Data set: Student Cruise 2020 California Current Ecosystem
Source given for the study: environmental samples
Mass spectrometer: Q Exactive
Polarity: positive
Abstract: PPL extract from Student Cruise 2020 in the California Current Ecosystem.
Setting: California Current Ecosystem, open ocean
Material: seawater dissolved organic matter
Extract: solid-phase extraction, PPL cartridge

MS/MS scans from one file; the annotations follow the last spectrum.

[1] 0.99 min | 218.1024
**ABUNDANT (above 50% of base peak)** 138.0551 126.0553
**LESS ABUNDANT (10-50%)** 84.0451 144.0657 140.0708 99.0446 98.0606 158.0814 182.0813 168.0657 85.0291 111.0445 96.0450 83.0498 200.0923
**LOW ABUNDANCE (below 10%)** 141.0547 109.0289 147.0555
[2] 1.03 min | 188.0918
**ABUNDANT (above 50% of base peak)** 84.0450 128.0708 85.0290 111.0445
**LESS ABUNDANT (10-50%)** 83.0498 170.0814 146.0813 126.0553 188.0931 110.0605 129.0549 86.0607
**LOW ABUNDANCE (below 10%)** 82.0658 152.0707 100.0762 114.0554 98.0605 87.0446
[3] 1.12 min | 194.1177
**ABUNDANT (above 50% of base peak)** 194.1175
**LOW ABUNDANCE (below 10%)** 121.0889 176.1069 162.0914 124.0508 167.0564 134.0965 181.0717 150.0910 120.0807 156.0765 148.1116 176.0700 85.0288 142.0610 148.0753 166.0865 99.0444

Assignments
1 (218.1024): The ion is C9H16NO5+. Possibly formed in the source. Confidence 1.00.
2 (188.0918): The ion is C8H14NO4+. Possibly formed in the source.
3 (194.1177): The ion is C11H16NO2+.
